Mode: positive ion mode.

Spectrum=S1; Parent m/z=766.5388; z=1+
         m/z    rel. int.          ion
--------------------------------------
    184.0734          999
    185.0768          188
    341.3081          345  C24H39N+•
    457.2376          166
    625.5222          858
    626.5128          523
    628.5195          177
    721.4590          197
    721.4955          232
    764.5104          238
Annotation: The ion is C43H77NO8P+. Class: Glycerophospholipids. (p = 0.96). Eluted at 13.3 min.

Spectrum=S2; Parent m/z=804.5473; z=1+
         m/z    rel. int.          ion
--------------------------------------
    146.9809          434 C2H5NaO4P+
    184.0716          999
    599.5080          201 C34H73NaO4P+
    600.5070          155
    621.4893          597  C41H65O4+
    622.4859          224
    745.4743          699 C41H71NaO8P+
    746.4887          289 C41H72NaO8P+•
    747.4921          177 C41H73NaO8P+
    804.5462          592 C44H80NNaO8P+ precursor
Annotation: The ion is C44H80NNaO8P+. Class: Glycerophospholipids. (p = 0.98). Eluted at 13.3 min.

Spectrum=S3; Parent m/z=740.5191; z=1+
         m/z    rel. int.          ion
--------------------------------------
    184.0708          521
    263.2314          144
    335.2564          120  C21H35O3+
    337.2668          114
    339.2844          102
    599.5012          999  C39H67O4+
    600.5024          306
    601.5102          108
    738.5474          112
    740.5145          105 C41H75NO8P+ precursor
Annotation: The ion is C41H75NO8P+. Class: Glycerophospholipids. (p = 0.98). Eluted at 13.0 min.

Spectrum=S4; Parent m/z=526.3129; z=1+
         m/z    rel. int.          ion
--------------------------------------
     95.0831           42
    109.1022           31
    173.0197           53  C3H10O6P+
    184.0754           54
    285.2777          113  C18H37O2+
    308.3060           32
    341.3032          999  C21H41O3+
    342.3062          294
    343.3128           54
    354.2981           72 C21H40NO3+
Annotation: The ion is C24H49NO9P+. Class: Glycerophospholipids. (p = 1.00). Eluted at 9.1 min.

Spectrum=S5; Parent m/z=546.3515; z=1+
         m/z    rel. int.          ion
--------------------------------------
    104.1063          308   C5H14NO+
    146.9808          211 C2H5NaO4P+
    184.0721          230
    341.3023          390  C21H41O3+
    443.2531           70 C21H41NaO6P+
    461.2667          129
    477.2272           63
    487.2769          999 C23H45NaO7P+
    488.2818          226
    546.3499          197 C26H54NNaO7P+ precursor
Annotation: [M+Na]+ of C26H54NO7P. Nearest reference: LPC 18:0; the fit is partial. Belongs to lysophosphatidylcholine. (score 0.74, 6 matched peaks). Eluted at 9.4 min.

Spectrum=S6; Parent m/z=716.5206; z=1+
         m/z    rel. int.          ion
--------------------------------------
    123.1167          113     C9H15+
    137.1298           80
    184.0743          157
    239.2354           62   C16H31O+
    263.2370           70   C18H31O+
    306.2769           74  C20H36NO+
    313.2752           78
    575.5020          999  C37H67O4+
    576.5031          382
    577.5120           97
Annotation: The ion is C39H75NO8P+. Class: Glycerophospholipids. (p = 1.00). Eluted at 13.2 min.

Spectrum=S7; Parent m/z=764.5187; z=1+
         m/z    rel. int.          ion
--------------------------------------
    164.0056           62
    184.0734          999
    185.0759           91
    300.2921           52
    313.2705           55  C19H37O3+
    623.4969          289
    624.5067          143
    625.5129           85
    761.5675           59
    762.5918          120
Annotation: The ion is C43H75NO8P+. Class: Glycerophospholipids. (p = 0.99). Eluted at 13.1 min.

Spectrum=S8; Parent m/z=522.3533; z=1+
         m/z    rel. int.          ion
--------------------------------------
    104.1059          209   C5H14NO+
    125.0004           85   C2H6O4P+
    184.0724          999
    185.0740           88
    216.9903           33
    339.2887          146  C21H39O3+
    463.2053           34
    481.2312           33
    504.3439           36
    522.3531          197 C26H53NO7P+ precursor
Annotation: lysophosphatidylcholine; LPC 18:1; C26H52NO7P; [M+H]+. Eluted at 8.9 min.

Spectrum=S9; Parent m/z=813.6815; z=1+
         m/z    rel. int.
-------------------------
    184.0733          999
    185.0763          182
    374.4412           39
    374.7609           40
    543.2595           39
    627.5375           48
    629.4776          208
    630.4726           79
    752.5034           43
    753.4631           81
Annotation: [M+H]+ of SM 42:2;O2, C47H93N2O6P (rule-based lipid annotation). Eluted at 11.2 min.

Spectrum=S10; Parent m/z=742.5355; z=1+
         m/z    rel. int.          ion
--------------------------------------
    109.1031           81
    149.1367           85
    184.0725          479
    265.2539           96
    306.2751           83
    339.3050          104    C25H39+
    599.4942          100
    601.5153          999  C39H69O4+
    602.5229          495 C35H73NO4P+
    603.5204          145
Annotation: The ion is C41H77NO8P+. Class: Glycerophospholipids. (p = 0.99). Eluted at 13.3 min.

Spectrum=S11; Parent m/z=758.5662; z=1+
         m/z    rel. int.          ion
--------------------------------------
    124.9989           53   C2H6O4P+
    181.0437           21
    184.0407           30
    184.0727          999
    185.0768          113
    186.0795           28
    409.2722           26
    497.3414           27
    756.5466           25
    758.5649          123 C42H81NO8P+ precursor
Annotation: [M+H]+ of PC 34:2, C42H80NO8P (rule-based lipid annotation). Eluted at 13.9 min.

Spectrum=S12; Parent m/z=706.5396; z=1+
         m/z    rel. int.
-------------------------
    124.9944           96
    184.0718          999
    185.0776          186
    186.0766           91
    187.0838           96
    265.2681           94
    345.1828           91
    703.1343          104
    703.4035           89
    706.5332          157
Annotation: Fragments are those of a phosphatidylcholine. Mass fits PC 30:0, C38H76NO8P, as [M+H]+. Only the total of carbons and double bonds is known. Eluted at 13.2 min.

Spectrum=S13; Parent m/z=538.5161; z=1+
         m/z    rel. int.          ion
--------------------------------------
    173.0154           21
    252.2670          120   C17H34N+
    256.2592           36
    264.2684          999   C18H34N+
    265.2704          200
    282.2799          194  C18H36NO+
    283.2788           58
    502.4995           22
    520.5058           56 C34H66NO2+
Annotation: Cer 18:1;O2/16:0, C34H67NO3, [M+H]+; ceramide by its class-specific fragments. Eluted at 13.8 min.

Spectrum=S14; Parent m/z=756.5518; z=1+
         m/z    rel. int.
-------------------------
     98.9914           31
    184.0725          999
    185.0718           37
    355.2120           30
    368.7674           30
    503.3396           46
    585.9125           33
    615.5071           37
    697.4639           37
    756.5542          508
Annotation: PC 34:3, C42H78NO8P, [M+H]+; phosphatidylcholine by its class-specific fragments. Eluted at 12.4 min.

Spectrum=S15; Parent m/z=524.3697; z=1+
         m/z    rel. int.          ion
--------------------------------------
    104.1059          170   C5H14NO+
    124.9996           60   C2H6O4P+
    155.0090           29
    166.0617           25
    184.0728          999
    185.0760           67
    341.3035          173  C21H41O3+
    342.3062           39
    506.3580           56 C26H53NO6P+
    524.3693          174 C26H55NO7P+ precursor
Annotation: Fragments are those of a lysophosphatidylcholine. Mass fits LPC 18:0, C26H54NO7P, as [M+H]+. Eluted at 9.4 min.

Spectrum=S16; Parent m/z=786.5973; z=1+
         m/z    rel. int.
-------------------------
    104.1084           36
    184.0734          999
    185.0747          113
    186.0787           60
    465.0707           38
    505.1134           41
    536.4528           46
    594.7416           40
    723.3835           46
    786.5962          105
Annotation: phosphatidylcholine; PC 36:2; C44H84NO8P; [M+H]+. Only the total of carbons and double bonds is known. Eluted at 10.4 min.

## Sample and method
Organism or sample type: Mus musculus
MS platform: maXis
Preparation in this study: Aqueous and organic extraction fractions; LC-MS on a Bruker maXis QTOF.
Extract: aqueous
Data set: Mouse dataset
Repository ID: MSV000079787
